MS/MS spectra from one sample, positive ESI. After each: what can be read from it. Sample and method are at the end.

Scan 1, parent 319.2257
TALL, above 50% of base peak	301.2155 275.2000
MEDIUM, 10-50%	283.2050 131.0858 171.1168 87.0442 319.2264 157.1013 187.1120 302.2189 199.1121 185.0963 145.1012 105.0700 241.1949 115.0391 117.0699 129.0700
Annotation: Ion formula C20H31O3+; adduct and structure open. Retention time: 3.9 min.
Assigned peaks: 87.0442 C4H7O2+; 105.0700 C8H9+; 115.0391 C5H7O3+; 117.0699 C9H9+; 129.0700 C10H9+ loss of C10H22O3; 131.0858 C10H11+ loss of C10H20O3; 145.1012 C11H13+ loss of C9H18O3; 157.1013 C12H13+ loss of C8H18O3; 171.1168 C13H15+ loss of C7H16O3; 187.1120 C13H15O+ loss of C7H16O2; 241.1949 C18H25+ loss of C2H6O3; 275.2000 C18H27O2+ loss of C2H4O; 283.2050 C20H27O+ loss of 2 H2O; 301.2155 C20H29O2+ loss of H2O; 319.2264 precursor

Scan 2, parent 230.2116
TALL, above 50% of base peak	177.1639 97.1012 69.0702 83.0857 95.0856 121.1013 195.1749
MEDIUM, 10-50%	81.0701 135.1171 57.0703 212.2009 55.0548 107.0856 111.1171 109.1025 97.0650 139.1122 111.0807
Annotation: Ion formula C13H28NO2+; adduct and structure open. Retention time: 3.9 min.
Assigned peaks: 55.0548 C4H7+ loss of C9H21NO2; 57.0703 C4H9+ loss of C9H19NO2; 69.0702 C5H9+ loss of C8H19NO2; 81.0701 C6H9+ loss of C7H19NO2; 83.0857 C6H11+ loss of C7H17NO2; 95.0856 C7H11+ loss of C6H17NO2; 97.0650 C6H9O+ loss of C7H19NO; 97.1012 C7H13+ loss of C6H15NO2; 107.0856 C8H11+ loss of C5H17NO2; 109.1025 C8H13+ loss of C5H15NO2; 111.0807 C7H11O+ loss of C6H17NO; 111.1171 C8H15+ loss of C5H13NO2; 121.1013 C9H13+ loss of C4H15NO2; 135.1171 C10H15+ loss of C3H13NO2; 177.1639 C13H21+ loss of 2 H2O + NH3; 195.1749 C13H23O+ loss of H2O + NH3; 212.2009 C13H26NO+ loss of H2O

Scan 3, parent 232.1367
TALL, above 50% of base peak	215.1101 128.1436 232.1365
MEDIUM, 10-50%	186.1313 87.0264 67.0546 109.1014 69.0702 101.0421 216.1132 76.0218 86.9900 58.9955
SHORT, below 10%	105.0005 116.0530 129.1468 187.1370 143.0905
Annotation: C11H22NO2S+; most likely C11H21NO2S as [M+H]+. No structure assigned. Retention time: 3.4 min.
Assigned peaks: 58.9955 C2H3S+ loss of C9H19NO2; 67.0546 C5H7+ loss of C6H15NO2S; 69.0702 C5H9+ loss of C6H13NO2S; 76.0218 C2H6NS+ loss of C9H16O2; 86.9900 C3H3OS+ loss of C8H19NO; 87.0264 C4H7S+ loss of C7H15NO2; 101.0421 C5H9S+ loss of C6H13NO2; 105.0005 C3H5O2S+ loss of C8H17N; 109.1014 C8H13+ loss of C3H9NO2S; 116.0530 C5H10NS+ loss of C6H12O2; 128.1436 C8H18N+ loss of C3H4O2S; 186.1313 C10H20NS+ loss of CH2O2; 215.1101 C11H19O2S+ loss of NH3; 232.1365 precursor
Structure candidates for C11H21NO2S [M+H]+, most likely first: 0.48 2-heptyl-1,3-thiazolidine-4-carboxylic acid, CCCCCCCC1NC(C(=O)O)CS1; 0.52 something else

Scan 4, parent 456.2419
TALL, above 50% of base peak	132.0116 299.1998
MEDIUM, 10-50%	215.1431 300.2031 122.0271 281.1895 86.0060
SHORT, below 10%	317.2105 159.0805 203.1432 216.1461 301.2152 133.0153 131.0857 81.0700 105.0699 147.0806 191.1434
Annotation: C23H38NO6S+; most likely C23H37NO6S as [M+H]+. No structure assigned. Retention time: 3.6 min.
Assigned peaks: 86.0060 C3H4NS+; 122.0271 C3H8NO2S+; 131.0857 C10H11+; 132.0116 C4H6NO2S+; 159.0805 C11H11O+; 203.1432 C14H19O+; 215.1431 C15H19O+; 281.1895 C20H25O+ loss of C3H13NO5S; 299.1998 C20H27O2+ loss of C3H11NO4S; 301.2152 C20H29O2+ loss of C3H9NO4S; 317.2105 C20H29O3+ loss of C3H9NO3S
Structure candidates for C23H37NO6S [M+H]+, most likely first: 0.09 CCCCCC(O)C=CC1C(SCC(N)C(=O)O)CC(=O)C1CC=CCCCC(=O)O (in silico); 0.04 20-Hydroxy-leukotriene E4, NC(CSC(C=CC=CC=CCC=CCCCCCO)C(O)CCCC(=O)O)C(=O)O; 0.03 Lipoxin E4, CCCCCC(O)C=CC=CC=CC=CC(SCC(N)C(=O)O)C(O)CCCC(=O)O; 0.84 something else

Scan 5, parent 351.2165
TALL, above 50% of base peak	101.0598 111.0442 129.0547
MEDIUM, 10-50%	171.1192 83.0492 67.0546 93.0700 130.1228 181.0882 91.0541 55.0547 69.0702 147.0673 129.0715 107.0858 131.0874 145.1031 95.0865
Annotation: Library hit: CCC=CCC(O)C=CC1C(O)CC2OC(=CCCCC(=O)O)CC21; C20H30O5; [M+H]+. Retention time: 3.2 min.
Assigned peaks: 55.0547 C4H7+; 67.0546 C5H7+; 69.0702 C5H9+; 83.0492 C5H7O+; 91.0541 C7H7+; 93.0700 C7H9+; 95.0865 C7H11+; 101.0598 C5H9O2+; 107.0858 C8H11+; 111.0442 C6H7O2+; 129.0547 C6H9O3+

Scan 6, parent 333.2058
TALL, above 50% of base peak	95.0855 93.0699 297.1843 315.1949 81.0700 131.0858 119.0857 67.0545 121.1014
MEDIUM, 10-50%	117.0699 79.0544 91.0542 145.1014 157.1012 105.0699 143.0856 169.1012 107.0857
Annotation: Ion formula C20H29O4+; adduct and structure open. Retention time: 3.7 min.
Assigned peaks: 67.0545 C5H7+; 79.0544 C6H7+; 81.0700 C6H9+; 91.0542 C7H7+; 93.0699 C7H9+; 95.0855 C7H11+; 105.0699 C8H9+; 107.0857 C8H11+; 117.0699 C9H9+; 119.0857 C9H11+; 121.1014 C9H13+; 131.0858 C10H11+; 143.0856 C11H11+ loss of C9H18O4; 145.1014 C11H13+ loss of C9H16O4; 157.1012 C12H13+ loss of C8H16O4; 169.1012 C13H13+ loss of C7H16O4; 297.1843 C20H25O2+ loss of 2 H2O; 315.1949 C20H27O3+ loss of H2O

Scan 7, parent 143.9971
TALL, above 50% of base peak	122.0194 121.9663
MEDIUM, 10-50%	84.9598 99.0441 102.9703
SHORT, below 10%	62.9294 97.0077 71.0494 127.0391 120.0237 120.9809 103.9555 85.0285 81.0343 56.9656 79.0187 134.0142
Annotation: Not annotated. Retention time: 3.0 min.

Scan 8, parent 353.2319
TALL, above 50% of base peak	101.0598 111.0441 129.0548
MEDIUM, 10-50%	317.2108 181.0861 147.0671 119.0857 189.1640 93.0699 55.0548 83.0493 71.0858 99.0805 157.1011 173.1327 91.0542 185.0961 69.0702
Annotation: Ion formula C20H33O5+; adduct and structure open. Retention time: 3.4 min.
Assigned peaks: 55.0548 C4H7+; 69.0702 C5H9+; 71.0858 C5H11+; 83.0493 C5H7O+; 91.0542 C7H7+; 93.0699 C7H9+; 99.0805 C6H11O+; 101.0598 C5H9O2+; 111.0441 C6H7O2+; 119.0857 C9H11+; 129.0548 C6H9O3+; 157.1011 C12H13+ loss of C8H20O5; 173.1327 C13H17+ loss of C7H16O5; 181.0861 C10H13O3+ loss of C10H20O2; 185.0961 C13H13O+ loss of C7H20O4; 189.1640 C14H21+ loss of C6H12O5; 317.2108 C20H29O3+ loss of 2 H2O

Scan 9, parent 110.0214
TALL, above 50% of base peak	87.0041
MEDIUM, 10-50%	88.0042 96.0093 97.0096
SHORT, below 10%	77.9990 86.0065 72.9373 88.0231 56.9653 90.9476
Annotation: Unknown. Retention time: 4.0 min.

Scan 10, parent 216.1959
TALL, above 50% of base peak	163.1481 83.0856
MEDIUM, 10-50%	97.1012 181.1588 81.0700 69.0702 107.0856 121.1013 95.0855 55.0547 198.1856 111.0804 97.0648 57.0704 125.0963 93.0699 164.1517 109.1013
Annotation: Ion formula C12H26NO2+; adduct and structure open. Likely class: Fatty Acyls. Retention time: 3.5 min.
Assigned peaks: 55.0547 C4H7+ loss of C8H19NO2; 57.0704 C4H9+ loss of C8H17NO2; 69.0702 C5H9+ loss of C7H17NO2; 81.0700 C6H9+ loss of C6H17NO2; 83.0856 C6H11+ loss of C6H15NO2; 93.0699 C7H9+ loss of C5H17NO2; 95.0855 C7H11+ loss of C5H15NO2; 97.0648 C6H9O+ loss of C6H17NO; 97.1012 C7H13+ loss of C5H13NO2; 107.0856 C8H11+ loss of C4H15NO2; 109.1013 C8H13+ loss of C4H13NO2; 111.0804 C7H11O+ loss of C5H15NO; 121.1013 C9H13+ loss of C3H13NO2; 163.1481 C12H19+ loss of 2 H2O + NH3; 181.1588 C12H21O+ loss of H2O + NH3; 198.1856 C12H24NO+ loss of H2O

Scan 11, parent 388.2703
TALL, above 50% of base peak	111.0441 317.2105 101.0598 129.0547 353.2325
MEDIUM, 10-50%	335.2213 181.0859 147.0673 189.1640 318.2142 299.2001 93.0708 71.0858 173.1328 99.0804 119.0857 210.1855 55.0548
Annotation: Ion formula C20H38NO6+; adduct and structure open. Retention time: 3.4 min.
Assigned peaks: 55.0548 C4H7+; 71.0858 C5H11+; 93.0708 C7H9+; 99.0804 C6H11O+; 101.0598 C5H9O2+; 111.0441 C6H7O2+; 119.0857 C9H11+; 129.0547 C6H9O3+; 173.1328 C13H17+; 181.0859 C10H13O3+; 189.1640 C14H21+ loss of C6H17NO6; 210.1855 C13H24NO+ loss of C7H14O5; 299.2001 C20H27O2+ loss of H11NO4; 317.2105 C20H29O3+ loss of H9NO3; 335.2213 C20H31O4+ loss of 2 H2O + NH3; 353.2325 C20H33O5+ loss of H2O + NH3

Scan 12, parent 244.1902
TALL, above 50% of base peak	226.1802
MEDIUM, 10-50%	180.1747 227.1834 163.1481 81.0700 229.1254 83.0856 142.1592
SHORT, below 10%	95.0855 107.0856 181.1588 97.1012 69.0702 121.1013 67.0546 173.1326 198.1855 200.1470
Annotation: C13H26NO3+; most likely C13H25NO3 as [M+H]+. No structure assigned. Retention time: 3.8 min.
Assigned peaks: 67.0546 C5H7+ loss of C8H19NO3; 69.0702 C5H9+ loss of C8H17NO3; 81.0700 C6H9+ loss of C7H17NO3; 83.0856 C6H11+ loss of C7H15NO3; 95.0855 C7H11+ loss of C6H15NO3; 97.1012 C7H13+ loss of C6H13NO3; 107.0856 C8H11+ loss of C5H15NO3; 121.1013 C9H13+ loss of C4H13NO3; 142.1592 C9H20N+ loss of C4H6O3; 163.1481 C12H19+ loss of CH7NO3; 173.1326 C13H17+ loss of H9NO3; 180.1747 C12H22N+ loss of CH2O2 + H2O; 181.1588 C12H21O+ loss of CH5NO2; 198.1855 C12H24NO+ loss of CH2O2; 226.1802 C13H24NO2+ loss of H2O
Structure candidates for C13H25NO3 [M+H]+, most likely first: 0.21 13-amino-13-oxotridecanoic acid, NC(=O)CCCCCCCCCCCC(=O)O (in silico); 0.79 something else

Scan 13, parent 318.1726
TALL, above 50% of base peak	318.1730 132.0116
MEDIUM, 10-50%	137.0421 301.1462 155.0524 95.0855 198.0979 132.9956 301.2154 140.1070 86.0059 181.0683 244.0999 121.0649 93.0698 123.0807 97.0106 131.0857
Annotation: Ion formula probably C15H28NO4S+. Retention time: 3.7 min.
Assigned peaks: 86.0059 C3H4NS+; 93.0698 C7H9+; 95.0855 C7H11+; 97.0106 C5H5S+; 121.0649 C8H9O+ loss of C7H19NO3S; 123.0807 C8H11O+ loss of C7H17NO3S; 131.0857 C10H11+ loss of C5H17NO4S; 132.0116 C4H6NO2S+ loss of C11H22O2; 132.9956 C4H5O3S+ loss of C11H23NO; 137.0421 C8H9S+ loss of C7H19NO4; 140.1070 C8H14NO+ loss of C7H14O3S; 155.0524 C8H11OS+ loss of C7H17NO3; 244.0999 C11H18NO3S+ loss of C4H10O; 301.1462 C15H25O4S+ loss of NH3; 318.1730 precursor

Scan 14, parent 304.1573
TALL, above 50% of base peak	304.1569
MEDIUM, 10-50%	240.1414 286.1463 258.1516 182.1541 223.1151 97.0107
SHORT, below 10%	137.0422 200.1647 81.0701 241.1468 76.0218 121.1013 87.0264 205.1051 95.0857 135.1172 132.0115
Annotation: C14H26NO4S+; most likely C14H25NO4S as [M+H]+. No structure assigned. Retention time: 3.1 min.
Assigned peaks: 76.0218 C2H6NS+; 81.0701 C6H9+; 87.0264 C4H7S+; 95.0857 C7H11+; 97.0107 C5H5S+; 121.1013 C9H13+ loss of C5H13NO4S; 132.0115 C4H6NO2S+ loss of C10H20O2; 135.1172 C10H15+ loss of C4H11NO4S; 137.0422 C8H9S+ loss of C6H17NO4; 182.1541 C11H20NO+ loss of C3H6O3S; 200.1647 C11H22NO2+ loss of C3H4O2S; 205.1051 C13H17S+ loss of CH9NO4; 223.1151 C13H19OS+ loss of CH7NO3; 240.1414 C13H22NOS+ loss of CH2O2 + H2O; 258.1516 C13H24NO2S+ loss of CH2O2; 286.1463 C14H24NO3S+ loss of H2O; 304.1569 precursor
Structure candidates for C14H25NO4S [M+H]+, most likely first: 0.15 O=C(O)CCCCCCCCCC1NC(C(=O)O)CS1 (in silico); 0.85 something else

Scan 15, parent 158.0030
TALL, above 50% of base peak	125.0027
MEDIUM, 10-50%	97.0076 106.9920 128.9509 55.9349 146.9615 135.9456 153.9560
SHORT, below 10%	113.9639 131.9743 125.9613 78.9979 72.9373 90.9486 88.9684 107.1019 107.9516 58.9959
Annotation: No annotation. Retention time: 3.0 min.

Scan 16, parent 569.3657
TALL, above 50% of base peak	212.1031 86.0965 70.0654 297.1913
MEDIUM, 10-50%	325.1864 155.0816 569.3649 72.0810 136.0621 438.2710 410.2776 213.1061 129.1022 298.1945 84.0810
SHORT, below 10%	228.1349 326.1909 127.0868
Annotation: C27H49N6O7+; most likely C27H48N6O7 as [M+H]+. No structure assigned. Likely class: Polypeptides. Retention time: 3.0 min.
Assigned peaks: 70.0654 C4H8N+; 72.0810 C4H10N+; 84.0810 C5H10N+; 86.0965 C5H12N+; 127.0868 C6H11N2O+; 129.1022 C6H13N2O+; 136.0621 C5H6N5+; 155.0816 C7H11N2O2+; 212.1031 C9H14N3O3+; 228.1349 C10H18N3O3+; 325.1864 C15H25N4O4+; 438.2710 C21H36N5O5+ loss of C6H13NO2; 569.3649 precursor

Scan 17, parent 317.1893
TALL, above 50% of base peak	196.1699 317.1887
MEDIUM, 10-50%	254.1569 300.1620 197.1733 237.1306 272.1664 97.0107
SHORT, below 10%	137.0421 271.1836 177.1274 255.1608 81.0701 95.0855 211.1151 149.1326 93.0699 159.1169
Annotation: C15H29N2O3S+; most likely C15H28N2O3S as [M+H]+. No structure assigned. Likely class: Carboxylic acids and derivatives. Retention time: 2.9 min.
Assigned peaks: 81.0701 C6H9+; 93.0699 C7H9+; 95.0855 C7H11+; 97.0107 C5H5S+; 137.0421 C8H9S+ loss of C7H20N2O3; 149.1326 C11H17+ loss of C4H12N2O3S; 159.1169 C12H15+ loss of C3H14N2O3S; 177.1274 C12H17O+ loss of C3H12N2O2S; 196.1699 C12H22NO+ loss of C3H7NO2S; 211.1151 C12H19OS+ loss of C3H10N2O2; 237.1306 C14H21OS+ loss of CH8N2O2; 254.1569 C14H24NOS+ loss of CH5NO2; 271.1836 C14H27N2OS+ loss of CH2O2; 272.1664 C14H26NO2S+ loss of CH3NO; 300.1620 C15H26NO3S+ loss of NH3; 317.1887 precursor

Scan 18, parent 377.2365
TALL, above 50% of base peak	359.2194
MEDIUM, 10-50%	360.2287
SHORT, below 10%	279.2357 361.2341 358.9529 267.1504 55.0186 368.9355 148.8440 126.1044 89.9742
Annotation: No annotation. Retention time: 3.9 min.

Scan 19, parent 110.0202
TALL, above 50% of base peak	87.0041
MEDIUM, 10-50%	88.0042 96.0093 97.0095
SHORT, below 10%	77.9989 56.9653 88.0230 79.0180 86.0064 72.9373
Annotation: No confident match or formula. Retention time: 3.2 min.

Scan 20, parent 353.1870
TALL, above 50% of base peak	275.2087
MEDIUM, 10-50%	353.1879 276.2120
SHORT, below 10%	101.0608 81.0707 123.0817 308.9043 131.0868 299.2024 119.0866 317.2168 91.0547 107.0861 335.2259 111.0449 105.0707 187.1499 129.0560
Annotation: Ion formula C16H30N2NaO3S+; adduct and structure open. Likely class: Carboxylic acids and derivatives. Another ion of the same compound would help confirm this. Retention time: 3.2 min.
Assigned peaks: 81.0707 C6H9+; 101.0608 C5H9O2+; 123.0817 C8H11O+; 131.0868 C10H11+; 275.2087 C15H28N2NaO+ loss of CH2O2S; 353.1879 precursor

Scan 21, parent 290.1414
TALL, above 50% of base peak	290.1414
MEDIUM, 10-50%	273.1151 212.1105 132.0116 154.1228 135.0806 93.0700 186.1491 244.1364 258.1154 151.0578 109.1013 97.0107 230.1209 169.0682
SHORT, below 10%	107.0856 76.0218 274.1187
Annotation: C13H24NO4S+; most likely C13H23NO4S as [M+H]+. No structure assigned. Retention time: 3.0 min.
Assigned peaks: 76.0218 C2H6NS+; 93.0700 C7H9+ loss of C6H15NO4S; 97.0107 C5H5S+ loss of C8H19NO4; 107.0856 C8H11+ loss of C5H13NO4S; 109.1013 C8H13+ loss of C5H11NO4S; 132.0116 C4H6NO2S+ loss of C9H18O2; 135.0806 C9H11O+ loss of C4H13NO3S; 151.0578 C9H11S+ loss of C4H13NO4; 154.1228 C9H16NO+ loss of C4H8O3S; 169.0682 C9H13OS+ loss of C4H11NO3; 186.1491 C10H20NO2+ loss of C3H4O2S; 212.1105 C11H18NOS+ loss of C2H6O3; 230.1209 C11H20NO2S+ loss of C2H4O2; 244.1364 C12H22NO2S+ loss of CH2O2; 258.1154 C12H20NO3S+ loss of CH4O; 273.1151 C13H21O4S+ loss of NH3; 290.1414 precursor
Structure candidates for C13H23NO4S [M+H]+, most likely first: 0.21 COC(=O)CCCCCCCC1NC(C(=O)O)CS1 (in silico); 0.79 something else

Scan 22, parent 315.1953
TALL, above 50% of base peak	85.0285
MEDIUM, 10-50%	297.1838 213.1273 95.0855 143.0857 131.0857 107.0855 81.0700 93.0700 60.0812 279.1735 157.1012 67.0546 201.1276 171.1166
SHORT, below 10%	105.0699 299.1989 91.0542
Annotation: Ion formula C20H27O3+; adduct and structure open. Retention time: 3.7 min.
Assigned peaks: 67.0546 C5H7+; 81.0700 C6H9+; 85.0285 C4H5O2+; 91.0542 C7H7+; 93.0700 C7H9+; 95.0855 C7H11+; 105.0699 C8H9+; 107.0855 C8H11+; 131.0857 C10H11+ loss of C10H16O3; 143.0857 C11H11+ loss of C9H16O3; 157.1012 C12H13+ loss of C8H14O3; 171.1166 C13H15+ loss of C7H12O3; 201.1276 C14H17O+ loss of C6H10O2; 213.1273 C15H17O+ loss of C5H10O2; 279.1735 C20H23O+ loss of 2 H2O; 297.1838 C20H25O2+ loss of H2O

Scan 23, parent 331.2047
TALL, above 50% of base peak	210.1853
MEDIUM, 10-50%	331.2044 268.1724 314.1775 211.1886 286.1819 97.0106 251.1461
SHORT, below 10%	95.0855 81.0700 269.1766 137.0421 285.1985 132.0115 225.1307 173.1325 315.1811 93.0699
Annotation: Ion formula C16H31N2O3S+; adduct and structure open. Retention time: 3.2 min.
Assigned peaks: 81.0700 C6H9+; 95.0855 C7H11+; 97.0106 C5H5S+; 132.0115 C4H6NO2S+ loss of C12H25NO; 137.0421 C8H9S+ loss of C8H22N2O3; 173.1325 C13H17+ loss of C3H14N2O3S; 210.1853 C13H24NO+ loss of C3H7NO2S; 225.1307 C13H21OS+ loss of C3H10N2O2; 251.1461 C15H23OS+ loss of CH8N2O2; 268.1724 C15H26NOS+ loss of CH5NO2; 285.1985 C15H29N2OS+ loss of CH2O2; 286.1819 C15H28NO2S+ loss of CH3NO; 314.1775 C16H28NO3S+ loss of NH3; 331.2044 precursor

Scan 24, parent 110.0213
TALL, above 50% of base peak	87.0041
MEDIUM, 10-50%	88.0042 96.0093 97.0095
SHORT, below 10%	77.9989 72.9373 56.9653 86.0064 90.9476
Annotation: Unassigned. Retention time: 3.8 min.

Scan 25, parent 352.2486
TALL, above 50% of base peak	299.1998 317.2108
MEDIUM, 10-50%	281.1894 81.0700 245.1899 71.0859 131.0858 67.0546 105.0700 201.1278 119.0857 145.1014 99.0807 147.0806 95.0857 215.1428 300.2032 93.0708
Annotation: C20H34NO4+; most likely C20H30O4 as [M+NH4]+. No structure assigned. Retention time: 4.0 min.
Assigned peaks: 67.0546 C5H7+; 71.0859 C5H11+; 81.0700 C6H9+; 93.0708 C7H9+; 95.0857 C7H11+; 99.0807 C6H11O+; 105.0700 C8H9+; 119.0857 C9H11+; 131.0858 C10H11+; 145.1014 C11H13+; 147.0806 C10H11O+; 245.1899 C17H25O+ loss of C3H9NO3; 281.1894 C20H25O+ loss of H9NO3; 299.1998 C20H27O2+ loss of 2 H2O + NH3; 317.2108 C20H29O3+ loss of H2O + NH3
Structure candidates for C20H30O4 [M+NH4]+, most likely first: 0.07 PGE2 1,15-lactone, CCCCCC1C=CC2C(O)CC(=O)C2CC=CCCCC(=O)O1; 0.06 CCCCCC(O)C=CC1C(=O)CC2OC(=O)CCCC=CCC21; 0.87 something else

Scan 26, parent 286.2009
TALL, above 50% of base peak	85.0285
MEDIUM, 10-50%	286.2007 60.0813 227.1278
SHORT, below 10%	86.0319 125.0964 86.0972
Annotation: Ion formula C15H28NO4+; adduct and structure open. Retention time: 3.0 min.
Assigned peaks: 60.0813 C3H10N+; 85.0285 C4H5O2+; 125.0964 C8H13O+ loss of C7H15NO3; 227.1278 C12H19O4+ loss of C3H9N; 286.2007 precursor

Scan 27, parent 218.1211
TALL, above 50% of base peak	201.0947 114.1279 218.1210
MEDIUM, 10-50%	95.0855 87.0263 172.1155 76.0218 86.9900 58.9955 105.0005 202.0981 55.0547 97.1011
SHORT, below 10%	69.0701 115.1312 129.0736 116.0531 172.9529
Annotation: C10H20NO2S+; most likely C10H19NO2S as [M+H]+. No structure assigned. Likely class: Carboxylic acids and derivatives. Retention time: 3.0 min.
Assigned peaks: 55.0547 C4H7+ loss of C6H13NO2S; 58.9955 C2H3S+ loss of C8H17NO2; 69.0701 C5H9+ loss of C5H11NO2S; 76.0218 C2H6NS+ loss of C8H14O2; 86.9900 C3H3OS+ loss of C7H17NO; 87.0263 C4H7S+ loss of C6H13NO2; 95.0855 C7H11+ loss of C3H9NO2S; 97.1011 C7H13+ loss of C3H7NO2S; 105.0005 C3H5O2S+ loss of C7H15N; 114.1279 C7H16N+ loss of C3H4O2S; 116.0531 C5H10NS+ loss of C5H10O2; 129.0736 C7H13S+ loss of C3H7NO2; 172.1155 C9H18NS+ loss of CH2O2; 201.0947 C10H17O2S+ loss of NH3; 218.1210 precursor
Structure candidates for C10H19NO2S [M+H]+, most likely first: 0.38 2-hexyl-1,3-thiazolidine-4-carboxylic acid, CCCCCCC1NC(C(=O)O)CS1; 0.62 something else

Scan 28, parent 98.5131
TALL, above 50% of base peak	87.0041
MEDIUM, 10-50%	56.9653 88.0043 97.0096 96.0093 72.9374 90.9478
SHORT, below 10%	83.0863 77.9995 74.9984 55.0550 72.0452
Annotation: Unknown. Retention time: 3.8 min.

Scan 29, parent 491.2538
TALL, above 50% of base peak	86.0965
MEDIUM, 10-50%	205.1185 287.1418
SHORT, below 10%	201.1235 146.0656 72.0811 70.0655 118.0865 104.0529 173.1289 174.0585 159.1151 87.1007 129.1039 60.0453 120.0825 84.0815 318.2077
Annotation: C21H39N4O7S+; most likely C21H38N4O7S as [M+H]+. No structure assigned. Retention time: 3.0 min.
Assigned peaks: 60.0453 C2H6NO+; 70.0655 C4H8N+; 72.0811 C4H10N+; 86.0965 C5H12N+; 104.0529 C4H10NS+; 118.0865 C5H12NO2+; 173.1289 C8H17N2O2+; 174.0585 C7H12NO2S+; 201.1235 C9H17N2O3+; 205.1185 C8H17N2O4+; 287.1418 C13H23N2O3S+
Structure candidates for C21H38N4O7S [M+H]+, most likely first: 0.17 CSCCC(NC(C)=O)C(=O)NC(CC(C)C)C(=O)NC(CO)C(=O)NC(C(=O)O)C(C)C (in silico); 0.83 something else

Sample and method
Source: Mus musculus
MS platform: Q-Exactive
Preparation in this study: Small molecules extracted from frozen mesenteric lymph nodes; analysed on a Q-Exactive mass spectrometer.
Latitude and longitude as deposited: 32.84 N, 117.26 W
Medium: high-fat diet
Material: mesenteric lymph node
Treatment: room air control
Genotype: LDLR knockout
Time: 8 weeks
Title: Mouse Mesenteric Lymph Node Metabolites
Keywords: Mouse, Lymph Node
Repository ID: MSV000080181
